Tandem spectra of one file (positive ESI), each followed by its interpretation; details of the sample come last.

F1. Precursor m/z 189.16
189.161 100 precursor
130.087 96 C6H12NO2+ (loss of C3H9N)
84.082 51 C5H10N+
60.082 45 C3H10N+ protonated trimethylamine
-> [M+H]+ of Nepsilon,nepsilon,nepsilon-trimethyllysine (C9H20N2O2); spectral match. C[N+](C)(C)CCCCC(N)C(=O)[O-]. Class: Carboxylic acids and derivatives. tR 1076 s.

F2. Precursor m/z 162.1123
162.113 100 precursor
87.045 17 C4H7O2+ (loss of C3H9NO)
126.092 15 C7H12NO+ (loss of 2 H2O)
76.077 11 C3H10NO+ (loss of C4H6O2)
98.061 8
60.082 5
105.034 4
144.102 1 C7H14NO2+ (loss of H2O)
58.066 1 C3H8N+
102.092 1 C5H12NO+ (loss of C2H4O2)
73.029 1
127.095 1
129.066 1
86.061 1 C4H8NO+ (loss of C3H8O2)
-> C7H15NO3, [M+H]+: CC(CO)NCCCC(=O)O or an isomer (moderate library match). Could also be CC(CO)NC(C)(C)C(=O)O. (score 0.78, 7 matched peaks). tR 600 s.

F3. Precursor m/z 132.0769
132.077 100 precursor
90.056 46 C3H8NO2+ (loss of CH2N2)
72.057 37
88.040 33
114.067 22 C4H8N3O+ (loss of H2O)
115.051 18 C4H7N2O2+ (loss of NH3)
72.046 14 C3H6NO+ (loss of CH4N2O)
60.057 13
86.061 4
91.055 4
60.046 3
73.029 3 C3H5O2+ (loss of CH5N3)
105.070 2
79.033 2
-> Putatively 3-Guanidinopropionic acid (C4H9N3O2, [M+H]+): C(=O)(O)CCNC(=N)N. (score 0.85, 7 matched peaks). tR 704 s.

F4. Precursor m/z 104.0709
87.045 100 C4H7O2+ (loss of NH3)
86.061 73 C4H8NO+ (loss of H2O)
69.035 27 C4H5O+ (loss of H2O + NH3)
60.082 12 C3H10N+ (loss of CO2)
104.071 8 precursor
-> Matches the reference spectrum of gamma-Aminobutyric acid. Formula C4H9NO2, ion [M+H]+, structure NCCCC(=O)O. Alternative with the same formula: 3-aminoisobutanoic acid (CC(CN)C(=O)O). Class: Organic acids and derivatives > Carboxylic acids and derivatives. tR 748 s.

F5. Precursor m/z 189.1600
189.160 100 precursor
130.087 93 C6H12NO2+ (loss of C3H9N)
84.082 48 C5H10N+
60.082 41 C3H10N+ protonated trimethylamine
149.024 11
-> Putatively Nepsilon,nepsilon,nepsilon-trimethyllysine (C9H20N2O2, [M+H]+): C(CCCC(N)C(=O)[O-])[N+](C)(C)C No standard was run, so an isomer is possible. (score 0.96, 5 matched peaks). tR 1112 s.

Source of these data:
Organism: Microbacterium_sp
Acquired on: Q Exactive
Preparation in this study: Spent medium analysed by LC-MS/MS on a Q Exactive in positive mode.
Run details: method: Q Exactive, positive mode, LC-MS/MS; treatment: bacterial isolate incubation in plant exudates; strain: URHA0036; material: spent medium
Data set: Avena isolates exudates uptake
